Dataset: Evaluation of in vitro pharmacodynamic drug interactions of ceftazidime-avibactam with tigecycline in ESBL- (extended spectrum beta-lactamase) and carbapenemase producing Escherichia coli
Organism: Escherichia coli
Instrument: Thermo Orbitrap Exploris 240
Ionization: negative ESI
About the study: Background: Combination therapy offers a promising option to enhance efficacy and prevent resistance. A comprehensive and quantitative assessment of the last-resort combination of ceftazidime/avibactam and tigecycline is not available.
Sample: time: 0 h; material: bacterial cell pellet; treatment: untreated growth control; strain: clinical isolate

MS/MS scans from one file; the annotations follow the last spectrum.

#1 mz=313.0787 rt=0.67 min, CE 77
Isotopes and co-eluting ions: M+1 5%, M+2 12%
- top (>60%): 91.022 [C3H7OS-]
- high (25-60%): 74.991 [C2H3OS-]
- mid (5-25%): 59.967
- low (<5%): 93.002 102.979 108.901 192.866 297.047
#2 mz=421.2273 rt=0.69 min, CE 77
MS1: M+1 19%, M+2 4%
- top (>60%): 80.965 [HO3S-]
- mid (5-25%): 421.227 [C20H37O7S- (precursor)]
- low (<5%): 79.957
#3 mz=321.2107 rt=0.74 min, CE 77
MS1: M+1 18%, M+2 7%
- top (>60%): 96.960 [HO4S-] 321.210 [C16H33O4S- (precursor)]
- high (25-60%): 79.957
- mid (5-25%): 81.953 95.952
#4 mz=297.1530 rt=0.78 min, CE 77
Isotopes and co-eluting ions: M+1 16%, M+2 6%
- top (>60%): 297.153 [C16H25O3S- (precursor)]
- high (25-60%): 79.957 183.012 [C8H7O3S-]
- mid (5-25%): 119.050 [C8H7O-]
- low (<5%): 80.965 93.035 [C6H5O-] 170.005 184.020 [C8H8O3S-•] 197.028 198.036 212.053 226.067 233.192 279.233
#5 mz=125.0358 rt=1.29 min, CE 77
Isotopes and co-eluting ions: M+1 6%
- top (>60%): 41.999 [CNO-]
- high (25-60%): 125.036 [C5H5N2O2- (precursor)]
- low (<5%): 41.014 57.074
#6 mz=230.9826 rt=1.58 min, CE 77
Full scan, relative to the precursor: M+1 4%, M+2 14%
- top (>60%): 79.957
- mid (5-25%): 63.945 64.953 [HS2-] 143.902 151.026 [C5H11OS2-] 230.982 [C5H11O4S3- (precursor)]
- low (<5%): 59.014 80.965 119.054 130.931 144.909 167.021 185.154
#7 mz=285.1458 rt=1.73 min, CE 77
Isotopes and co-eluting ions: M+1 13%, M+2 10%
- top (>60%): 139.051 [C6H7N2O2-]
- high (25-60%): 140.072 [C7H10NO2-] 152.060 [C7H8N2O2-•]
- mid (5-25%): 97.955 135.894 209.130 [C11H17N2O2-] 246.829 253.119 [C12H17N2O4-]
#8 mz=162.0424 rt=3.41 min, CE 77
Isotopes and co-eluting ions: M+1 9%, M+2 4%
- top (>60%): 119.037 [C5H3N4-] 162.043 [C6H4N5O- (precursor)]
- mid (5-25%): 115.921 135.179
#9 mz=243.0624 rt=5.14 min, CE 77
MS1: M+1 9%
- top (>60%): 153.031 [C6H5N2O3-]
- mid (5-25%): 52.003 59.014 110.025 [C5H4NO2-] 111.020 [C4H3N2O2- from *c1cnc(O)nc1O] 140.035 [C6H6NO3-] 183.042 [C7H7N2O4-]
- low (<5%): 149.827
#10 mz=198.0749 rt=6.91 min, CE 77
- top (>60%): 61.988 116.072 [C5H10NO2-]
- mid (5-25%): 101.899 124.067
#11 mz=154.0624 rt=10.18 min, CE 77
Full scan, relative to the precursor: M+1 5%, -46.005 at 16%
- top (>60%): 154.062 [C6H8N3O2- (precursor)]
- high (25-60%): 48.000 [C4-•] 93.046 [C5H5N2-]
- mid (5-25%): 90.951 121.140 137.036 [C6H5N2O2-]
#12 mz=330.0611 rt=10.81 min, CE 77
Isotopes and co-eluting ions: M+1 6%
- top (>60%): 78.959 [O3P-]
- high (25-60%): 134.048 [C5H4N5-]
- mid (5-25%): 67.011 96.970 [H2O4P-] 195.008
#13 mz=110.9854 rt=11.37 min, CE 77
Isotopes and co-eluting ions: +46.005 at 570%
- top (>60%): 78.959 [O3P-]
- high (25-60%): 41.999
- mid (5-25%): 110.986 [CH4O4P- (precursor)]
#14 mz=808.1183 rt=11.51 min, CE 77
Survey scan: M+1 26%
- top (>60%): 134.048 [C5H4N5- deprotonated adenine] 158.926 408.011
- high (25-60%): 272.958 381.089 426.021 461.056 728.155 [C23H36N7O14P2S-]
- mid (5-25%): 96.970 323.685 328.045 339.078 399.099 670.622
#15 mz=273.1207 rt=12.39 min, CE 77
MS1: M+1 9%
- top (>60%): 98.025 [C4H4NO2-] 131.083 [C5H11N2O2-] 173.105 [C6H13N4O2-]
- high (25-60%): 116.929 255.110 [C10H15N4O4-]
- mid (5-25%): 99.926 112.088 [C5H10N3-] 114.056 [C5H8NO2-] 151.089 [C8H11N2O-] 156.078 [C6H10N3O2-] 169.099 [C8H13N2O2-] 211.120 [C9H15N4O2-] 213.090
- low (<5%): 194.094 [C9H12N3O2-]
#16 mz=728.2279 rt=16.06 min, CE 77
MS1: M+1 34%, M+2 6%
- top (>60%): 128.036 [C5H6NO3-]
- high (25-60%): 146.045 [C5H8NO4-] 176.058 [C7H6N5O-]
- mid (5-25%): 102.056 [C4H8NO2-] 163.973 164.035 [C6H4N4O2-•] 275.066 [C11H9N5O4-•] 543.287 715.263

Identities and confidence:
1 (313.0787): Formula only (level 4): C11H22O6S2, [M-H]-.
2 (421.2273): Likely formula C20H38O7S ([M-H]-, ion C20H37O7S-). Likely class: Fatty Acyls. (p = 0.99).
Possible structures for C20H38O7S [M-H]- (probability): 0.30 Docusate, CCCCC(CC)COC(=O)CC(C(=O)OCC(CC)CCCC)S(=O)(=O)O; 0.13 1,4-dioctoxy-1,4-dioxobutane-2-sulfonic acid, CCCCCCCCOC(=O)CC(C(=O)OCCCCCCCC)S(=O)(=O)O; 0.09 CC(COC(=O)CC(C(=O)OCC(C)CC(C)(C)C)S(=O)(=O)O)CC(C)(C)C; 0.08 CCCC(C)C(CC)OC(=O)CC(C(=O)OC(CC)C(C)CCC)S(=O)(=O)O; 0.04 1,4-bis(3,4-dimethylhexoxy)-1,4-dioxobutane-2-sulfonic acid, CCC(C)C(C)CCOC(=O)CC(C(=O)OCCC(C)C(C)CC)S(=O)(=O)O; 0.36 other
3 (321.2107): Likely formula C16H34O4S ([M-H]-, ion C16H33O4S-). Likely class: Organic sulfuric acids and derivatives. (p = 0.98).
Possible structures for C16H34O4S [M-H]- (probability): 0.05 Hexadecyl sulfate, CCCCCCCCCCCCCCCCOS(=O)(=O)O; 0.05 2-hexyldecyl hydrogen sulfate, CCCCCCCCC(CCCCCC)COS(=O)(=O)O; 0.90 other
4 (297.1530): Ion formula C16H25O3S-; adduct and structure open. Likely class: Benzene and substituted derivatives. May be an in-source fragment. (p = 1.00)
5 (125.0358): Ion formula C5H5N2O2-; adduct and structure open. (p = 0.99).
Possible structures for C5H6N2O2 [M-H]- (probability): 0.16 Thymine, Cc1cnc(O)nc1O; 0.84 other
6 (230.9826): Likely formula C5H12O4S3 ([M-H]-, ion C5H11O4S3-). Likely class: Sulfenyl compounds. (p = 1.00)
7 (285.1458): Likely formula C13H22N2O5 ([M-H]-, ion C13H21N2O5-). Likely class: Carboxylic acids and derivatives.
8 (162.0424): Likely formula C6H5N5O ([M-H]-, ion C6H4N5O-). (p = 0.98).
Possible structures for C6H5N5O [M-H]- (probability): 0.48 Pterin, Nc1nc(O)c2nccnc2n1; 0.05 6-imino-1-methylpurin-2-one, CN1C(=N)C2=NC=NC2=NC1=O; 0.47 other
9 (243.0624): Neutral formula C9H12N2O6 ([M-H]-); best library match Pseudouridine, SMILES C1(CO)OC(c2cnc(O)nc2O)C(O)C1O. (Nucleosides, nucleotides, and analogues / Nucleoside and nucleotide analogues)
10 (198.0749): Ion formula C7H13NNaO4-; adduct and structure open. This ion alone may not settle the call.
11 (154.0624): Ion formula C6H8N3O2-; adduct and structure open. Likely class: Carboxylic acids and derivatives. (p = 1.00)
12 (330.0611): Ion formula C10H13N5O6P-; adduct and structure open. Likely class: Purine nucleotides.
13 (110.9854): Likely formula CH5O4P ([M-H]-, ion CH4O4P-).
Possible structures for CH5O4P [M-H]- (probability): 0.21 Methyl dihydrogen phosphate, COP(=O)(O)O; 0.08 (Hydroxymethyl)phosphonic acid, O=P(O)(O)CO; 0.71 other
14 (808.1183): Neutral formula C23H38N7O17P3S ([M-H]-); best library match Acetyl-CoA, SMILES CC(=O)SCCNC(=O)CCNC(=O)C(O)C(C)(C)COP(=O)(O)OP(=O)(O)OCC1OC(n2cnc3c(N)ncnc32)C(O)C1OP(=O)(O)O. Class: Lipids and lipid-like molecules > Fatty Acyls.
15 (273.1207): Likely formula C10H18N4O5 ([M-H]-, ion C10H17N4O5-). Likely class: Carboxylic acids and derivatives. (p = 0.98).
Possible structures for C10H18N4O5 [M-H]- (probability): 0.36 5-carbamimidamido-2-(3-carboxypropanoylamino)pentanoic acid, NC(N)=NCCCC(NC(=O)CCC(=O)O)C(=O)O; 0.64 other
16 (728.2279): Likely formula C30H35N9O13 ([M-H]-, ion C30H34N9O13-). Likely class: Carboxylic acids and derivatives. (p = 0.95)
